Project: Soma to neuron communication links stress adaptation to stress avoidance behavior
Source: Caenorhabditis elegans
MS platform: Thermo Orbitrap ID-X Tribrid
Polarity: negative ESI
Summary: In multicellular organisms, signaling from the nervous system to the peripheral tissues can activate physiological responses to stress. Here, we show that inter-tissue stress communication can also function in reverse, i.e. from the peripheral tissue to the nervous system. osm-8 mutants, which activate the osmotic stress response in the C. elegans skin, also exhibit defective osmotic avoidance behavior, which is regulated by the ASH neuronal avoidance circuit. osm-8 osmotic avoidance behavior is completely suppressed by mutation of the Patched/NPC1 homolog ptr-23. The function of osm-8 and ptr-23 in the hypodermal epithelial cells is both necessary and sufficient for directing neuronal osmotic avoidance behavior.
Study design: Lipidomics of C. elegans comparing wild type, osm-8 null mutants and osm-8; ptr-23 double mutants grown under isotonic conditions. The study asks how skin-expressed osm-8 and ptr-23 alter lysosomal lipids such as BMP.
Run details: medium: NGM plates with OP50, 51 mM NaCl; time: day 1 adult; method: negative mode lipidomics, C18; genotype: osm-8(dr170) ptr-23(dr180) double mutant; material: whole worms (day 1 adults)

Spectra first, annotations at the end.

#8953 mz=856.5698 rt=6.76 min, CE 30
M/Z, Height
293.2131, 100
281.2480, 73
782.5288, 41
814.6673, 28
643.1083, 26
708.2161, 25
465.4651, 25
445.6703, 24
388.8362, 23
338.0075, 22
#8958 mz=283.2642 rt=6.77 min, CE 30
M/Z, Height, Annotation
283.2643, 100, C18H35O2- precursor
83.0503, 1, C5H7O-
201.0253, 1, 
59.0138, 1, C2H3O2-
#8962 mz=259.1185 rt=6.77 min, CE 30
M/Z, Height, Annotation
259.1192, 100, C12H19O6- precursor
87.0085, 98, C3H3O3-
59.0140, 65, C2H3O2-
57.0344, 19, C3H5O-
111.0812, 14, C7H11O-
159.8182, 14, 
134.8623, 14, 
65.0440, 12, 
69.9080, 12, 
#8965 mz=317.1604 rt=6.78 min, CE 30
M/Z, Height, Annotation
59.0138, 100, C2H3O2-
99.0450, 74, C5H7O2-
87.0091, 50, C3H3O3-
317.1603, 37, C15H25O7- precursor
57.0347, 36, C3H5O-
257.1402, 25, C13H21O5-
68.9682, 16, 
212.9618, 15, 
#8968 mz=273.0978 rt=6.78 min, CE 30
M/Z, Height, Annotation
213.0769, 100, C10H13O5-
59.0139, 85, C2H3O2-
273.0986, 49, C12H17O7- precursor
87.0086, 35, C3H3O3-
169.0865, 22, C9H13O3-
57.0345, 22, C3H5O-
217.2725, 19, 
#8976 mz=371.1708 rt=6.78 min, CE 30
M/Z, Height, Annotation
59.0139, 100, C2H3O2-
87.0089, 37, C3H3O3-
283.2912, 30, 
283.7914, 27, 
143.0725, 25, 
#8977 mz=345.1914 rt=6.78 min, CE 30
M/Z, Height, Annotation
59.0139, 100, C2H3O2-
87.0090, 38, C3H3O3-
113.0605, 23, C6H9O2-
81.9949, 18, 
210.2531, 16, 
#8983 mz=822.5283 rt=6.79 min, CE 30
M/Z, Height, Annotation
253.2183, 100, 
263.2026, 81, C17H27O2-
265.2188, 69, 
301.2182, 68, C20H29O2-
239.2027, 63, 
748.4954, 41, 
277.2175, 39, C18H29O2-
275.2043, 38, 
610.8828, 32, 
521.0060, 30, 
#8984 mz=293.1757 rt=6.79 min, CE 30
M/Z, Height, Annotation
193.1602, 100, C13H21O-
59.0139, 42, C2H3O2-
152.9115, 34, 
192.1185, 32, 
#8992 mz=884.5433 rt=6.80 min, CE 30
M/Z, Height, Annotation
301.2174, 100, C20H29O2-
257.2274, 18, C19H29-
810.5082, 14, C47H73NO8P-
526.2938, 8, C27H45NO7P-
302.2209, 7, 
168.0431, 5, C4H11NO4P-
224.0693, 4, 
203.1805, 3, 
811.5115, 3, 
508.2839, 2, 
258.2308, 1, 
#8994 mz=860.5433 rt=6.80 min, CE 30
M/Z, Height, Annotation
277.2173, 100, C18H29O2-
301.2173, 42, C20H29O2-
786.5076, 16, C45H73NO8P-
257.2276, 7, C19H29-
278.2209, 5, 
275.2021, 5, C18H27O2-
303.2331, 5, C20H31O2-
168.0430, 4, C4H11NO4P-
224.0694, 4, C7H15NO5P-
526.2923, 4, 
502.2984, 4, 
787.5188, 3, 
302.2214, 2, 
203.1805, 1, 
508.2805, 1, 
#8995 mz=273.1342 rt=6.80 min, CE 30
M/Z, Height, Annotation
59.0138, 100, C2H3O2-
273.1347, 71, C13H21O6- precursor
213.0777, 65, C10H13O5-
87.0086, 47, C3H3O3-
169.0869, 22, C9H13O3-
255.1263, 21, 
115.8851, 19, 
#8997 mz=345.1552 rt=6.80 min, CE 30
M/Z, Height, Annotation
59.0137, 100, C2H3O2-
345.1558, 35, C16H25O8- precursor
57.0347, 26, C3H5O-
87.0088, 22, C3H3O3-
101.9514, 17, 
154.1183, 15, 
169.1723, 14, 
#9000 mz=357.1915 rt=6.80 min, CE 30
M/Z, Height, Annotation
59.0138, 100, C2H3O2-
357.1905, 44, C18H29O7- precursor
87.0088, 44, C3H3O3-
248.1271, 21, 
255.8983, 19, 
#9002 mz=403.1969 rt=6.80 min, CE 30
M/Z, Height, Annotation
59.0139, 100, C2H3O2-
97.0658, 31, C6H9O-
113.0609, 23, C6H9O2-
403.1979, 22, C19H31O9- precursor
398.6788, 20, 
253.1842, 20, 
111.0814, 19, C7H11O-
#9005 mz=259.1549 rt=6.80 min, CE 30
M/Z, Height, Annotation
87.0086, 100, C3H3O3-
59.0138, 62, C2H3O2-
259.1562, 38, C13H23O5- precursor
99.0455, 37, C5H7O2-
73.0294, 21, C3H5O2-
113.9722, 14, 
57.0346, 14, C3H5O-
95.0504, 11, C6H7O-
193.8127, 11, 
244.9642, 11, 
#9006 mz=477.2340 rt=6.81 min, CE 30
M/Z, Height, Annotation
59.0139, 100, C2H3O2-
97.0660, 38, C6H9O-
87.0095, 33, C3H3O3-
197.0135, 26, 
63.0542, 22, 
#9018 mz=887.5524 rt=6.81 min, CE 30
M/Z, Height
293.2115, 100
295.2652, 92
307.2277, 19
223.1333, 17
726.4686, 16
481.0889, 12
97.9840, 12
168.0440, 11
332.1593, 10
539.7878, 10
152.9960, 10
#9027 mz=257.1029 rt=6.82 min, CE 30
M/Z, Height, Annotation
257.1031, 100, C12H17O6- precursor
155.0715, 57, C8H11O3-
87.0088, 52, C3H3O3-
153.0927, 47, C9H13O2-
213.1126, 42, C11H17O4-
245.1044, 38, 
58.9428, 37, 
#9032 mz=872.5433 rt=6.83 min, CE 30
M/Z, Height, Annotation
289.2176, 100, C19H29O2-
301.2175, 76, C20H29O2-
798.5104, 26, 
303.2340, 15, 
257.2282, 12, C19H29-
245.2271, 10, C18H29-
287.2036, 9, 
168.0432, 9, C4H11NO4P-
302.2224, 6, 
799.5118, 6, 
224.0706, 4, 
191.1798, 4, 
521.3098, 4, 
295.2659, 3, 

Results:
8953 (856.5698): No confident match or formula.
8958 (283.2642): Composition C18H35O2-; not identified further.
8962 (259.1185): Composition C12H19O6-; not identified further.
8965 (317.1604): Composition C15H25O7-; not identified further.
8968 (273.0978): Composition C12H17O7-; not identified further.
8976 (371.1708): Composition C18H27O8-; not identified further.
8977 (345.1914): Composition C17H29O7-; not identified further.
8983 (822.5283): Lipid: PC 35:6 (C43H74NO8P, [M+CH3COO]-).
8984 (293.1757): Composition C17H25O4-; not identified further.
8992 (884.5433): [M+CH3COO]- of PC 20:5_20:5, C48H76NO8P (rule-based lipid annotation).
8994 (860.5433): Lipid: PC 18:3_20:5 (C46H76NO8P, [M+CH3COO]-).
8995 (273.1342): Composition C13H21O6-; not identified further.
8997 (345.1552): Composition C16H25O8-; not identified further.
9000 (357.1915): Composition C18H29O7-; not identified further.
9002 (403.1969): Composition C19H31O9-; not identified further.
9005 (259.1549): Composition C13H23O5-; not identified further.
9006 (477.2340): Composition C22H37O11-; not identified further. Another ion of the same compound would help confirm this.
9018 (887.5524): Unassigned.
9027 (257.1029): Composition C12H17O6-; not identified further.
9032 (872.5433): phosphatidylcholine; PC 19:4_20:5; C47H76NO8P; [M+CH3COO]-.
